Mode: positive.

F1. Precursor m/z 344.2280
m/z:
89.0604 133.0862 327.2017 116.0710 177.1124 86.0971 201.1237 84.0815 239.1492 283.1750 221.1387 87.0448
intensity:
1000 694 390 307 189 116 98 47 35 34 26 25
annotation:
[C4H9O2+] [C6H13O3+] [C14H31O8+] - [C8H17O4+] - - - - - - -
-> Ion formula C14H34NO8+; adduct and structure open. Likely class: Organooxygen compounds. Estimated probability 1.00. Eluted at 3.1 min.

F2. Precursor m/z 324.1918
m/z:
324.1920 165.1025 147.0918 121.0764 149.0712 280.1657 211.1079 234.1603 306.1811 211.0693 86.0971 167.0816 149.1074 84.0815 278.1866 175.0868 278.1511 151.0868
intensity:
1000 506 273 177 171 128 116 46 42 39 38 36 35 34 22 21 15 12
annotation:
[C16H26N3O4+ precursor] [C9H13N2O+] [C9H11N2+] [C7H9N2+] [C8H9N2O+] [C14H22N3O3+] [C10H15N2O3+] [C13H20N3O+] [C16H24N3O3+] - [C5H12N+] [C8H11N2O2+] [C9H13N2+] [C5H10N+] [C15H24N3O2+] [C10H11N2O+] - -
-> Ion formula C16H26N3O4+; adduct and structure open. Estimated probability 0.95. Eluted at 3.1 min.

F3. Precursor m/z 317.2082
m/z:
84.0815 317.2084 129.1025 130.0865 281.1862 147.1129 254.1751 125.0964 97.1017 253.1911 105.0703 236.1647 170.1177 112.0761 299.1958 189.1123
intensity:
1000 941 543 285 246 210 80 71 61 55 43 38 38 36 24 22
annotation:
[C5H10N+] [C15H29N2O5+ precursor] [C6H13N2O+] [C6H12NO2+] [C15H25N2O3+] [C6H15N2O2+] [C14H24NO3+] [C8H13O+] [C7H13+] [C14H25N2O2+] [C8H9+] - - - - -
-> C15H29N2O5+; most likely C15H28N2O5 as [M+H]+. No structure assigned. Estimated probability 0.86. Eluted at 3.1 min.
Ranked candidates for C15H28N2O5 [M+H]+: 9-[[(1S)-5-amino-1-carboxypentyl]amino]-9-oxononanoic acid, NCCCCC(NC(=O)CCCCCCCC(=O)O)C(=O)O (in silico): 0.17; 9-[[(5S)-5-amino-5-carboxypentyl]amino]-9-oxononanoic acid, NC(CCCCNC(=O)CCCCCCCC(=O)O)C(=O)O: 0.05; not listed: 0.78

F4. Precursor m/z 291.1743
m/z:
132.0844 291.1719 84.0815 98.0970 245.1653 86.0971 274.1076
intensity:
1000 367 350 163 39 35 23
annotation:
[C6H14NS+] [C13H27N2O3S+ precursor] [C5H10N+] [C6H12N+] - [C5H12N+] -
-> Level 3: related to the [M+H]+ ion of Met-Leu, CSCCC(N)C(=O)NC(CC(C)C)C(=O)O, with +C2H4 (+28.0313 Da). Likely C13H26N2O3S, observed as [M+H]+. The scaffold is a hypothesis. Eluted at 3.1 min.

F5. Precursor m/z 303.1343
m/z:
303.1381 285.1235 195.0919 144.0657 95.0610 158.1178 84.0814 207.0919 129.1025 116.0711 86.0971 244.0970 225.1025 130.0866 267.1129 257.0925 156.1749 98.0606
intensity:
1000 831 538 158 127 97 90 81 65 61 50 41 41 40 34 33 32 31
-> No confident match or formula. Eluted at 3.1 min.

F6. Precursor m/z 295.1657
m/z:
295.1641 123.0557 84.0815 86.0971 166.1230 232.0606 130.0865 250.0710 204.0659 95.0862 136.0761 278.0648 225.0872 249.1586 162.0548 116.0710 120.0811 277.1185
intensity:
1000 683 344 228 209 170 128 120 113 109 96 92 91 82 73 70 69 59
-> Unassigned. Eluted at 3.2 min.

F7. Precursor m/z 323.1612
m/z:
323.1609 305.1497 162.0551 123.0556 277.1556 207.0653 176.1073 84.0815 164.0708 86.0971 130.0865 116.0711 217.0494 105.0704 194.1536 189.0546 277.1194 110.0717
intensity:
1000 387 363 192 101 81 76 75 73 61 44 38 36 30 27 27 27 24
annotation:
[C16H23N2O5+ precursor] [C16H21N2O4+] [C9H8NO2+] [C6H7N2O+] [C15H21N2O3+] [C11H11O4+] [C11H14NO+] [C5H10N+] [C9H10NO2+] [C5H12N+] [C6H12NO2+] [C5H10NO2+] - [C8H9+] [C12H20NO+] [C11H9O3+] [C14H17N2O4+] -
-> Ion formula probably C16H23N2O5+. Estimated probability 0.74. Eluted at 3.2 min.

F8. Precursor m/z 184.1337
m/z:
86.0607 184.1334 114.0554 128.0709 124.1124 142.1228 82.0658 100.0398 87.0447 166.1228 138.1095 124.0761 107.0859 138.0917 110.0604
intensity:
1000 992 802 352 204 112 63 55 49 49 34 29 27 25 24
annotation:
[C4H8NO+] [C10H18NO2+ precursor] [C5H8NO2+] [C6H10NO2+] [C8H14N+] [C8H16NO+] [C5H8N+] [C4H6NO2+] [C4H7O2+] [C10H16NO+] - - - - -
-> Ion formula C10H18NO2+; adduct and structure open. Estimated probability 0.99. Eluted at 3.2 min.

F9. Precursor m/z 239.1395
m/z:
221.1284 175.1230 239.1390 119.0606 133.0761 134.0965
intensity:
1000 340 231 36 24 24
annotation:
[C12H17N2O2+] [C11H15N2+] [C12H19N2O3+ precursor] - - -
-> C12H19N2O3+; most likely C12H18N2O3 as [M+H]+. No structure assigned. Estimated probability 0.83. Eluted at 3.2 min.

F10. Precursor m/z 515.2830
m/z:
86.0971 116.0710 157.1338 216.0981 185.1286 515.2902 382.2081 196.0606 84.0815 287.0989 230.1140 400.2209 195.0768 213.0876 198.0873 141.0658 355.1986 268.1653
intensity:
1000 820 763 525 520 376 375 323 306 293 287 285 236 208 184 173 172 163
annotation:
[C5H12N+] [C5H10NO2+] [C8H17N2O+] [C8H14N3O4+] [C9H17N2O2+] - [C17H28N5O5+] [C9H10NO4+] [C5H10N+] [C10H15N4O6+] [C9H16N3O4+] [C17H30N5O6+] [C9H11N2O3+] [C9H13N2O4+] [C8H12N3O3+] [C6H9N2O2+] [C16H27N4O5+] -
-> C22H39N6O8+; most likely C22H38N6O8 as [M+H]+. No structure assigned. Likely class: Polypeptides. Estimated probability 0.91. Eluted at 3.2 min.
Ranked candidates for C22H38N6O8 [M+H]+: CC(C)CC(NC(=O)C(C)N)C(=O)NC(C(=O)NC(CC(N)=O)C(=O)N1CCCC1C(=O)O)C(C)O (in silico): 0.17; not listed: 0.83

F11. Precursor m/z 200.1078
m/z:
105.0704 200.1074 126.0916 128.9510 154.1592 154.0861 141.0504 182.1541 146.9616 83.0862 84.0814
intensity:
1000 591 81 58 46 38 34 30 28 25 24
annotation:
[C8H9+] [C13H14NO+ precursor] - - - - - - - - -
-> Ion formula C13H14NO+; adduct and structure open. Estimated probability 0.98. Eluted at 3.2 min.
Ranked candidates for C13H14NO [M]+: 1-(2-phenylethyl)pyridin-1-ium-3-ol, Oc1ccc[n+](CCc2ccccc2)c1: 0.14; 1-[(3-methylphenyl)methyl]pyridin-1-ium-3-ol, Cc1cccc(C[n+]2cccc(O)c2)c1: 0.14; 1-[(2-methylphenyl)methyl]pyridin-1-ium-3-ol, Cc1ccccc1C[n+]1cccc(O)c1: 0.04; not listed: 0.68

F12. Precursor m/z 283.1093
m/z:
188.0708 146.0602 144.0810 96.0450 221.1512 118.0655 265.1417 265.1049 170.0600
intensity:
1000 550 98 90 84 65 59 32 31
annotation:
[C11H10NO2+] [C9H8NO+] [C10H10N+] [C5H6NO+] - [C8H8N+] - - -
-> Ion formula C16H15N2O3+; adduct and structure open. Estimated probability 0.94. Eluted at 3.3 min.
Ranked candidates for C16H15N2O3 [M]+: O=C(O)C(Cc1c[nH]c2ccccc12)[n+]1cccc(O)c1 (in silico): 0.23; not listed: 0.77

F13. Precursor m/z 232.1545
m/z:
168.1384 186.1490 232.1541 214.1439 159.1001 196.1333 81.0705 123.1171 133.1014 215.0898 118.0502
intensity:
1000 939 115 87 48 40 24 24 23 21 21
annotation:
[C10H18NO+] [C10H20NO2+] [C11H22NO4+ precursor] [C11H20NO3+] - - - - - - -
-> Ion formula C11H22NO4+; adduct and structure open. Likely class: Carboxylic acids and derivatives. Estimated probability 1.00. Eluted at 3.3 min.

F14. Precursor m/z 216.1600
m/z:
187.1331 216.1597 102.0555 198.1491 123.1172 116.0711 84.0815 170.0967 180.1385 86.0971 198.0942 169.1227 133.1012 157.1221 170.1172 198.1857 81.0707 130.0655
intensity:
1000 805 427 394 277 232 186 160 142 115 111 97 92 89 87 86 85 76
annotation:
[C10H19O3+] [C11H22NO3+ precursor] [C4H8NO2+] [C11H20NO2+] [C9H15+] [C5H10NO2+] [C5H10N+] - [C11H18NO+] [C5H12N+] - [C10H17O2+] [C10H13+] [C9H17O2+] [C9H16NO2+] - [C6H9+] -
-> C11H22NO3+; most likely C11H21NO3 as [M+H]+. No structure assigned. Estimated probability 0.72. Eluted at 3.3 min.

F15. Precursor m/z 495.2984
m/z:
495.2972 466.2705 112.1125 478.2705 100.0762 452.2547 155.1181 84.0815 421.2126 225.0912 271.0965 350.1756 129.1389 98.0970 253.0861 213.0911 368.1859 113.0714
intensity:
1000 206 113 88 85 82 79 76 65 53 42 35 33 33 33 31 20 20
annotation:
[C28H39N4O4+ precursor] [C27H36N3O4+] [C7H14N+] [C28H36N3O4+] [C5H10NO+] [C26H34N3O4+] [C8H15N2O+] [C5H10N+] [C25H29N2O4+] [C15H13O2+] [C16H15O4+] [C22H24NO3+] [C7H17N2+] [C6H12N+] [C16H13O3+] [C14H13O2+] [C22H26NO4+] [C5H9N2O+]
-> C28H39N4O4+; most likely C28H38N4O4 as [M+H]+. No structure assigned. Likely class: Macrolactams. Estimated probability 0.99. Eluted at 3.3 min.
Ranked candidates for C28H38N4O4 [M+H]+: O=C1CC2NCCCNCCCCN(CCCN1)C(=O)CCc1ccc(O)c(c1)Oc1ccc2cc1 (in silico): 0.18; not listed: 0.82

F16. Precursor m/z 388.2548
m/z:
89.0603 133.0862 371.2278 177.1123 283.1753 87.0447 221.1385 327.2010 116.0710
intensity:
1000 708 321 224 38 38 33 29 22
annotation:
[C4H9O2+ from *CCOCCO] [C6H13O3+ from *CCOCCOCCO] [C16H35O9+] [C8H17O4+ from *CCOCCOCCOCCO] - - - - -
-> Best structure, with high confidence: Octaethylene glycol, OCCOCCOCCOCCOCCOCCOCCOCCO (C16H34O9, [M+NH4]+). Estimated probability 0.91. Eluted at 3.4 min.
Ranked candidates for C16H34O9 [M+NH4]+: Octaethylene glycol, OCCOCCOCCOCCOCCOCCOCCOCCO: 0.91; not listed: 0.09

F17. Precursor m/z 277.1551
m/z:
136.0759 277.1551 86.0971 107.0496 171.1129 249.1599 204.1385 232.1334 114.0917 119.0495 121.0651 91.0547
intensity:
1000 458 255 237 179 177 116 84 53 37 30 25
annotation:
[C8H10NO+] [C15H21N2O3+ precursor] [C5H12N+] [C7H7O+] [C8H15N2O2+] [C14H21N2O2+] [C13H18NO+] [C14H18NO2+] [C6H12NO+] [C8H7O+] [C8H9O+] [C7H7+]
-> [M+H]+ of Cyclo(Tyr-Leu) (C15H20N2O3); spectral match. CC(C)CC1NC(=O)C(Cc2ccc(O)cc2)NC1=O Isomers are not excluded. (Organic acids and derivatives > Carboxylic acids and derivatives). Eluted at 3.4 min.

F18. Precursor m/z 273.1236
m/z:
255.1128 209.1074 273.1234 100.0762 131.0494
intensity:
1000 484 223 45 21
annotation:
[C15H15N2O2+] [C14H13N2+] [C15H17N2O3+ precursor] [C5H10NO+] -
-> C15H17N2O3+; most likely C15H16N2O3 as [M+H]+. No structure assigned. Likely class: Carboxylic acids and derivatives. Estimated probability 0.80. Eluted at 3.4 min.

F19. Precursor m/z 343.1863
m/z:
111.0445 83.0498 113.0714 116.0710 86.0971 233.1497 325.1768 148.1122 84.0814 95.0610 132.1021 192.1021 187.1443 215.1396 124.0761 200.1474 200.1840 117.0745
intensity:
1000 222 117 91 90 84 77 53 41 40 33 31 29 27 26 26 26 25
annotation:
[C6H7O2+] [C5H7O+] [C5H9N2O+] [C5H10NO2+] [C5H12N+] [C10H21N2O4+] [C16H25N2O5+] [C10H14N+] [C5H10N+] - - - - - - - - -
-> C16H27N2O6+; most likely C16H26N2O6 as [M+H]+. No structure assigned. Likely class: Carboxylic acids and derivatives. Estimated probability 0.92. Eluted at 3.4 min.

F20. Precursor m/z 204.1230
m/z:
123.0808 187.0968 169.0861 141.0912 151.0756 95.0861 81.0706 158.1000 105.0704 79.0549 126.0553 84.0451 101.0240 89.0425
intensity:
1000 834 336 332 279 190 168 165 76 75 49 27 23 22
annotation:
[C8H11O+] [C9H15O4+] [C9H13O3+] [C8H13O2+] [C9H11O2+] [C7H11+] [C6H9+] - [C8H9+] [C6H7+] - - - -
-> Ion formula C9H18NO4+; adduct and structure open. Estimated probability 1.00. Eluted at 3.4 min.

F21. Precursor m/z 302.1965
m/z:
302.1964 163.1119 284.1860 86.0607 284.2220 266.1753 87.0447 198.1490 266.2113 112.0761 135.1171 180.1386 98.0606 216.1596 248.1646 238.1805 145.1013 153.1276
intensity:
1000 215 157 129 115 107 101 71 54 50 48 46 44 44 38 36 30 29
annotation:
[C15H28NO5+ precursor] [C11H15O+] [C15H26NO4+] [C4H8NO+] - [C15H24NO3+] [C4H7O2+] [C11H20NO2+] - [C6H10NO+] [C10H15+] [C11H18NO+] [C5H8NO+] [C11H22NO3+] [C15H22NO2+] [C14H24NO2+] [C11H13+] [C10H17O+]
-> C15H28NO5+; most likely C15H27NO5 as [M+H]+. No structure assigned. Likely class: Carboxylic acids and derivatives. Estimated probability 0.91. Eluted at 3.4 min.

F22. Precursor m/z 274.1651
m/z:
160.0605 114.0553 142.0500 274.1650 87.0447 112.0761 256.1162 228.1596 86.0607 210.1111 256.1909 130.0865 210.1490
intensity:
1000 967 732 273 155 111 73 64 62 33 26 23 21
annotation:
[C6H10NO4+] [C5H8NO2+] [C6H8NO3+] [C13H24NO5+ precursor] [C4H7O2+] [C6H10NO+] - [C12H22NO3+] [C4H8NO+] - - - -
-> C13H24NO5+; most likely C13H23NO5 as [M+H]+. No structure assigned. Likely class: Carboxylic acids and derivatives. Estimated probability 0.99. Eluted at 3.4 min.
Ranked candidates for C13H23NO5 [M+H]+: CCCCCC(=O)CC(NCCCC(=O)O)C(=O)O (in silico): 0.21; not listed: 0.79

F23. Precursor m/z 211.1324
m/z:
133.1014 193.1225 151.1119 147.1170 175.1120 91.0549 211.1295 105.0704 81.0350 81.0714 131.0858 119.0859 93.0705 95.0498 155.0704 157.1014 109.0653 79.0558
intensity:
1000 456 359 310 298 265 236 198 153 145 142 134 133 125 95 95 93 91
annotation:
[C10H13+] [C12H17O2+] [C10H15O+ from *C1CCC(=O)C1CC=CCC] [C11H15+] [C12H15O+] [C7H7+] - [C8H9+] - - [C10H11+] [C9H11+] [C7H9+] [C6H7O+] [C8H11O3+ from *CC1C(=O)CCC1CC(=O)O] [C12H13+] [C7H9O+] -
-> [M+H]+ of Jasmonic acid (C12H18O3); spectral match. CCC=CCC1C(=O)CCC1CC(=O)O. Compound class: Fatty Acyls. Eluted at 3.5 min.

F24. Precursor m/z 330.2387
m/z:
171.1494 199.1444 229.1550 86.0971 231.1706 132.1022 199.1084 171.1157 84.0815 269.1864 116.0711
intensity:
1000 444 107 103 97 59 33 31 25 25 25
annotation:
[C9H19N2O+] [C10H19N2O2+] [C11H21N2O3+] [C5H12N+] [C11H23N2O3+] [C6H14NO2+] - - - - -
-> C16H32N3O4+; most likely C16H31N3O4 as [M+H]+. No structure assigned. Estimated probability 0.98. Eluted at 3.5 min.
Ranked candidates for C16H31N3O4 [M+H]+: Val-Val-Ile, CCC(C)C(NC(=O)C(NC(=O)C(N)C(C)C)C(C)C)C(=O)O: 0.25; Val-Val-Leu, CC(C)CC(NC(=O)C(NC(=O)C(N)C(C)C)C(C)C)C(=O)O: 0.16; not listed: 0.59

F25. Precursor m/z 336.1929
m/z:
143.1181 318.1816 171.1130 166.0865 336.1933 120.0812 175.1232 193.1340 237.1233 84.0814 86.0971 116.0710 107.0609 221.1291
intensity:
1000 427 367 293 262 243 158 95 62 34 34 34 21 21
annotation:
[C7H15N2O+] [C17H24N3O3+] [C8H15N2O2+] [C9H12NO2+] [C17H26N3O4+ precursor] [C8H10N+] [C11H15N2+] [C11H17N2O+] [C12H17N2O3+] - - - - -
-> C17H26N3O4+; most likely C17H25N3O4 as [M+H]+. No structure assigned. Estimated probability 0.95. Eluted at 3.5 min.
Ranked candidates for C17H25N3O4 [M+H]+: Gly-Leu-Phe, CC(C)CC(NC(=O)CN)C(=O)NC(Cc1ccccc1)C(=O)O: 0.10; Leu-Gly-Phe, CC(C)CC(N)C(=O)NCC(=O)NC(Cc1ccccc1)C(=O)O: 0.05; Val-Ala-Phe, CC(NC(=O)C(N)C(C)C)C(=O)NC(Cc1ccccc1)C(=O)O: 0.04; not listed: 0.81

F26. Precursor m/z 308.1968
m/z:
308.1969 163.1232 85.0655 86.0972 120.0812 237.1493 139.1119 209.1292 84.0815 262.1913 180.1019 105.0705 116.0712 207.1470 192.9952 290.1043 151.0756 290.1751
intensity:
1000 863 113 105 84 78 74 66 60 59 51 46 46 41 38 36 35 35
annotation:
[C16H26N3O3+ precursor] [C10H15N2+] [C5H9O+] [C5H12N+] [C8H10N+] [C14H21O3+] [C9H15O+] [C11H17N2O2+] [C5H10N+] [C15H24N3O+] [C10H14NO2+] [C8H9+] [C5H10NO2+] - - - [C9H11O2+] -
-> C16H26N3O3+; most likely C16H25N3O3 as [M+H]+. No structure assigned. Likely class: Carboxylic acids and derivatives. Estimated probability 0.78. Eluted at 3.5 min.

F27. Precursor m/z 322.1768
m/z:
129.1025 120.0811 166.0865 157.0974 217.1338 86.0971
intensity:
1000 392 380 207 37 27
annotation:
[C6H13N2O+] [C8H10N+] [C9H12NO2+] [C7H13N2O2+] - -
-> C16H24N3O4+; most likely C16H23N3O4 as [M+H]+. No structure assigned. Estimated probability 1.00. Eluted at 3.5 min.

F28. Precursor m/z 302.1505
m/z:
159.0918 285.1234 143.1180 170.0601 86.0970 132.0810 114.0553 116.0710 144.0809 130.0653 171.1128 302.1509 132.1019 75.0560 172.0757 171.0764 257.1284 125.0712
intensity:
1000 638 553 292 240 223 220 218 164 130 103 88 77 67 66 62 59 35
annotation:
[C10H11N2+] [C16H17N2O3+] - [C11H8NO+] - [C9H10N+] - - [C10H10N+] - - [C16H20N3O3+ precursor] - - - - [C15H17N2O2+] -
-> Level 3: C16H19N3O3 | [M+H]+ | trp-pro or isomer | NC(Cc1c[nH]c2ccccc12)C(=O)N1CCCC1C(=O)O. Compound class: Carboxylic acids and derivatives. Eluted at 3.5 min.

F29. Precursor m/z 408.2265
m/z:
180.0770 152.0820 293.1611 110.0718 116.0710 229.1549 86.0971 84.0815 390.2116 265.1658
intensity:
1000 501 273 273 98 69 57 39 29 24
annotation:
[C8H10N3O2+] [C7H10N3O+] [C14H21N4O3+] [C5H8N3+] [C5H10NO2+] [C11H21N2O3+] [C5H12N+] - - -
-> C19H30N5O5+; most likely C19H29N5O5 as [M+H]+. No structure assigned. Estimated probability 0.99. Eluted at 3.5 min.
Ranked candidates for C19H29N5O5 [M+H]+: CC(=O)NC(Cc1cnc[nH]1)C(=O)NC(CC(C)C)C(=O)N1CCCC1C(=O)O (in silico): 0.13; CCC(C)C(NC(=O)C(Cc1cnc[nH]1)NC(C)=O)C(=O)N1CCCC1C(=O)O (in silico): 0.06; not listed: 0.81

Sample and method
Organism: Mus musculus
Mass spectrometer: Q Exactive
Preparation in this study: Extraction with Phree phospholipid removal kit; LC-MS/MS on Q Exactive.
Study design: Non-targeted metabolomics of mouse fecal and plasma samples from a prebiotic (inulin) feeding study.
Treatment: inulin prebiotic
Extract: Phree phospholipid removal kit
Material: feces
Data set: Plasma and Fecal Samples
Repository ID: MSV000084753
